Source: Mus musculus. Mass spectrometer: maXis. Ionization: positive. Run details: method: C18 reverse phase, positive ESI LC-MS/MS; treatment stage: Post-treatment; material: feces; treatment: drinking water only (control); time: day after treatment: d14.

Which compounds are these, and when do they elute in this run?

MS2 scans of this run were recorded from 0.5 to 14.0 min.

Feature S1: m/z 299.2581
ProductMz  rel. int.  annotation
79.055  1094  C6H7+
81.071  2715  C6H9+
83.086  928  C6H11+
91.055  2681  C7H7+
93.070  5078  C7H9+
95.086  10000  C7H11+
97.065  1403  C6H9O+
97.102  1927  C7H13+
105.070  3081  C8H9+
107.086  5864  C8H11+
109.101  6250  C8H13+
110.105  1069
111.081  1677  C7H11O+
111.115  1052
119.085  3667  C9H11+
121.100  3931  C9H13+
123.117  2090  C9H15+
133.101  4709  C10H13+
135.117  4160  C10H15+
136.118  996
137.097  842  C9H13O+
147.118  3694  C11H15+
149.133  1360  C11H17+
161.132  2059  C12H17+
163.148  928  C12H19+
175.148  999
189.161  844
245.225  1169  C18H29+ loss of 3 H2O
Feature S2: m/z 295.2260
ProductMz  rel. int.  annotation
81.070  3491  C6H9+
83.049  2410  C5H7O+
91.056  3000  C7H7+
93.071  6494  C7H9+
95.050  5229  C6H7O+
95.085  4280  C7H11+
97.065  3936  C6H9O+
105.070  5835  C8H9+
107.085  6343  C8H11+
108.088  1984
109.100  6377  C8H13+
110.103  1968
111.078  3376
117.072  2394
119.084  2032
121.101  2952  C9H13+
133.099  1935
139.112  1820  C9H15O+
141.091  1688  C8H13O2+
145.102  3821  C11H13+
147.117  2491  C11H15+
151.111  10000  C10H15O+
152.115  2573
153.127  2377  C10H17O+
163.109  2279
179.143  3230  C12H19O+
277.213  4492
278.220  2410
Feature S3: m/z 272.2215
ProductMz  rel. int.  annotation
81.070  1299  C6H9+
91.055  570  C7H7+
95.050  734  C6H7O+
95.084  598  C7H11+
97.028  768  C5H5O2+
101.010  486
109.099  486
119.086  632  C9H11+
122.100  683
129.071  486
131.087  672
133.103  627
141.070  486
142.125  570
144.078  610
147.114  582
151.068  582
159.115  616
169.098  632
173.070  570
186.022  486
212.108  497
216.079  593
222.184  3506  C14H24NO+ loss of CH6O2
223.188  931
254.210  10000  C15H28NO2+ loss of H2O
255.212  1033
272.220  2422  C15H30NO3+ precursor
Feature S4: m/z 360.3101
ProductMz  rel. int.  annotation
77.053  495
81.071  501  C6H9+
84.047  507
86.061  1014  C4H8NO+
91.054  689  C7H7+
93.069  557  C7H9+
95.087  501
107.087  564  C8H11+
121.100  651  C9H13+
137.101  520
149.011  676
161.134  676  C12H17+
211.211  501
247.243  770  C18H31+
252.267  1653  C17H34N+
254.287  551
264.269  6138  C18H34N+ loss of C2H8O4
265.266  1434
266.260  645
270.278  1083  C17H36NO+ loss of C3H6O3
282.280  10000  C18H36NO+ loss of C2H6O3
283.280  1296
294.282  695
300.291  1196  C18H38NO2+ loss of C2H4O2
306.277  607  C20H36NO+ loss of 3 H2O
337.205  1559
338.207  833
342.301  1365  C20H40NO3+ loss of H2O
Feature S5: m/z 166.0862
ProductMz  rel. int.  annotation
79.053  981  C6H7+ loss of C3H5NO2
81.876  952
88.910  1342
88.952  952
89.039  2539  C7H5+ loss of C2H7NO2
91.055  1097  C7H7+ loss of C2H5NO2
92.059  1313
93.070  1299  C7H9+ loss of C2H3NO2
96.055  967
99.057  1053
103.054  10000  C8H7+ loss of CH5NO2
104.050  995  C7H6N+ loss of C2H6O2
104.063  1068
116.051  1053
117.058  2900
118.059  1082
119.075  1212
120.080  7852  C8H10N+ loss of CH2O2
121.083  2122
123.044  1616  C7H7O2+ loss of C2H5N
128.048  1284
133.979  981
134.064  952
143.987  1198
144.044  2439
145.055  1688
146.060  1010
148.036  1068
Feature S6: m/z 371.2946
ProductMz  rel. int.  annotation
93.070  4736  C7H9+
95.086  3643  C7H11+
105.070  6123  C8H9+
107.085  6367  C8H11+
109.101  8472  C8H13+
119.085  8994  C9H11+
121.101  7788  C9H13+
131.085  3193  C10H11+
133.100  9668  C10H13+
135.116  9785  C10H15+
147.117  9639  C11H15+
149.132  5771  C11H17+
159.116  5645  C12H15+
161.132  8672  C12H17+
163.149  4082  C12H19+
175.148  5566  C13H19+
177.125  3789
187.148  4724  C14H19+
189.165  3579  C14H21+
201.163  4790  C15H21+
203.141  3936
211.147  4258  C16H19+
215.178  7300  C16H23+
229.195  4690  C17H25+
235.169  3340  C15H23O2+
261.185  4304  C17H25O2+
275.199  3210  C18H27O2+ loss of C7H12
371.293  10000  C25H39O2+ precursor
Feature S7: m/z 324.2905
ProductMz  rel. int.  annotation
79.055  3696  C6H7+
81.070  5815  C6H9+
82.075  1725
91.055  6577  C7H7+
93.069  4531  C7H9+
94.075  1780
95.086  10000  C7H11+
97.066  1018  C6H9O+
97.101  2174  C7H13+
98.061  2054
99.079  1605  C6H11O+
105.070  4055  C8H9+
107.085  2395  C8H11+
109.101  6387  C8H13+
111.079  1027
119.086  2312  C9H11+
121.101  2991  C9H13+
123.116  1183  C9H15+
126.090  981
133.100  6055
135.117  1615  C10H15+
147.117  2036  C11H15+
149.134  1000  C11H17+
161.133  991  C12H17+
175.147  1129  C13H19+
293.207  1000
306.276  6890
307.266  2395
Feature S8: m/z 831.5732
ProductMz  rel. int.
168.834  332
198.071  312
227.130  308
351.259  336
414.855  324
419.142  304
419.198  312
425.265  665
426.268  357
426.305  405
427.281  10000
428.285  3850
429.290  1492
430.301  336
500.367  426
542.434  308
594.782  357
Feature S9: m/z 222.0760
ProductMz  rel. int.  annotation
59.994  449
89.037  732
91.055  577  C7H7+
92.051  804  C6H6N+
96.082  416
106.066  610  C7H8N+
107.048  421  C7H7O+
115.059  438
116.049  5371  C8H6N+
119.088  749
132.996  421
133.101  399
134.060  2108  C8H8NO+ loss of C3H4O3
134.088  433
135.079  715  C9H11O+ loss of C2HNO3
136.051  732
143.055  460
144.043  3323  C9H6NO+ loss of C2H6O3
146.030  438
148.038  1320
156.974  399
161.968  477
162.055  10000  C9H8NO2+ loss of C2H4O2
163.058  1487
173.060  776
180.947  405
196.109  444
197.004  416
Feature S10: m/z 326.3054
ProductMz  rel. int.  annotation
81.072  1821
91.054  1156  C7H7+
93.070  1432  C7H9+
95.086  3040  C7H11+
97.104  2612
107.086  992  C8H11+
108.088  1332
109.099  817
111.079  955
121.101  3442  C9H13+
122.106  930
123.116  1533  C9H15+
135.117  1821  C10H15+
136.119  2073
142.092  817
167.142  817  C11H19O+
185.999  842
199.145  854
211.027  942
227.152  842
231.091  842
282.160  892
306.273  1143
308.295  10000  C20H38NO+ loss of H2O
309.192  1068
309.278  5352  C20H37O2+ loss of NH3
310.281  2462
311.322  880
Feature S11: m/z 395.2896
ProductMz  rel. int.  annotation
105.069  1727  C8H9+
109.100  1742  C8H13+
121.102  2241  C9H13+
135.080  2003  C9H11O+
145.065  1604  C10H9O+
147.079  2363  C10H11O+
157.099  2310
159.117  1749  C12H15+
169.097  1504  C8H13N2O2+
175.076  2349  C11H11O2+
177.091  1534  C11H13O2+
183.083  1880
187.112  2272  C13H15O+
201.127  1758  C14H17O+
215.105  2264  C14H15O2+
225.123  1627  C11H17N2O3+
225.160  2563  C12H21N2O2+
243.175  3347
253.160  2440
271.169  1980
288.196  1765
342.242  4282  C22H32NO2+ loss of 2 H2O + NH3
355.074  1566
359.269  6660  C22H35N2O2+ loss of 2 H2O
360.253  2595  C22H34NO3+ loss of H2O + NH3
377.278  10000  C22H37N2O3+ loss of H2O
378.278  2379
395.291  2180  C22H39N2O4+ precursor
Feature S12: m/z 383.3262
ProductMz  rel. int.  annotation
93.072  2078
95.086  3184  C7H11+
98.058  2043
105.069  2211  C8H9+
107.086  2847  C8H11+
109.102  1842  C8H13+
110.101  2546
119.085  3567  C9H11+
125.099  2061
133.065  2379  C9H9O+
135.117  1876  C10H15+
147.116  3418  C11H15+
148.113  2043  C10H14N+
155.141  2026
157.101  2278  C12H13+
165.086  2010
177.164  1926  C13H21+
231.211  2698
249.220  2595  C17H29O+
259.209  3484
330.277  5796  C22H36NO+ loss of 2 H2O + NH3
346.279  2144
348.289  10000  C22H38NO2+ loss of H2O + NH3
350.307  4390
363.298  3567
365.314  7773  C22H41N2O2+ loss of H2O
381.257  2832
383.322  3787  C22H43N2O3+ precursor
Feature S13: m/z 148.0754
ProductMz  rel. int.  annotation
77.039  673  C6H5+ loss of C3H5NO
88.982  897
89.039  1453  C7H5+ loss of C2H5NO
91.055  2302  C7H7+ loss of C2H3NO
94.065  1086  C6H8N+ loss of C3H2O
101.040  815  C8H5+ loss of CH5NO
102.048  673
103.054  7153  C8H7+ loss of CH3NO
104.050  2385  C7H6N+ loss of C2H4O
105.960  756
106.065  10000  C7H8N+ loss of C2H2O
107.068  1499
110.947  886
116.939  696
117.060  1216
118.065  1960  C8H8N+ loss of CH2O
119.073  720
120.082  1428  C8H10N+ loss of CO
123.042  779
128.048  1488
130.065  4580  C9H8N+ loss of H2O
130.088  709
131.067  1405
131.082  886
132.041  1074
132.071  1240
146.057  779
148.077  3506  C9H10NO+ precursor
Feature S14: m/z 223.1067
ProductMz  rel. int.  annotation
91.056  533
100.133  361
103.053  1002  C8H7+
104.055  348
107.066  381
116.931  381
119.074  302
120.044  344
120.081  10000  C8H10N+
121.084  1383
128.034  302
130.063  503
131.048  948  C9H7O+ loss of C2H8N2O2
132.046  335
133.021  310
134.058  352
134.942  369
138.963  436
139.023  570
141.016  344
141.072  323
156.969  323
164.036  319
166.088  340
173.951  419
174.981  411
184.970  637

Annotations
S1 (299.2581): The ion is C18H35O3+. RT 402 s.
S2 (295.2260): The ion is C18H31O3+. RT 407 s.
S3 (272.2215): The ion is C15H30NO3+. RT 216 s.
S4 (360.3101): The ion is C20H42NO4+. RT 401 s.
S5 (166.0862): The ion is C9H12NO2+. (p = 1.00). RT 45 s.
Possible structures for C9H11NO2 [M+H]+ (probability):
  Phenylalanine, NC(Cc1ccccc1)C(=O)O, p=0.28
  other, p=0.72
S6 (371.2946): The ion is C25H39O2+. Class: Steroids and steroid derivatives. (p = 1.00). RT 418 s.
S7 (324.2905): The ion is C20H38NO2+. RT 433 s.
S8 (831.5732): The ion is C50H80NaO8+. RT 388 s.
S9 (222.0760): Likely formula C11H11NO4 ([M+H]+, ion C11H12NO4+). Class: Indoles and derivatives. RT 183 s.
Possible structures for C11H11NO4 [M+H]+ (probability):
  3,5-dihydroxy-3-(2-oxopropyl)-1H-indol-2-one, CC(=O)CC1(O)C(=O)Nc2ccc(O)cc21, p=0.22
  Methyl 5-hydroxyoxindole-3-acetate, COC(=O)CC1C(=O)Nc2ccc(O)cc21, p=0.16
  (7-hydroxy-2-oxo-3,4-dihydro-1H-quinolin-3-yl) acetate, CC(=O)OC1Cc2ccc(O)cc2NC1=O, p=0.03
  other, p=0.59
S10 (326.3054): The ion is C20H40NO2+. (p = 1.00). RT 459 s.
S11 (395.2896): Likely formula C22H38N2O4 ([M+H]+, ion C22H39N2O4+). (p = 0.85). RT 222 s.
S12 (383.3262): Best formula C22H42N2O3 as [M+H]+; not identified further. RT 322 s.
S13 (148.0754): The ion is C9H10NO+. RT 194 s.
S14 (223.1067): Likely formula C11H14N2O3 ([M+H]+, ion C11H15N2O3+). Class: Carboxylic acids and derivatives. (p = 0.92). RT 53 s.
Possible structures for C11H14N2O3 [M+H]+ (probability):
  Glycyl-phenylalanine, NCC(=O)NC(Cc1ccccc1)C(=O)O, p=0.23
  2-(methylcarbamoylamino)-3-phenylpropanoic acid, CNC(=O)NC(Cc1ccccc1)C(=O)O, p=0.05
  other, p=0.72
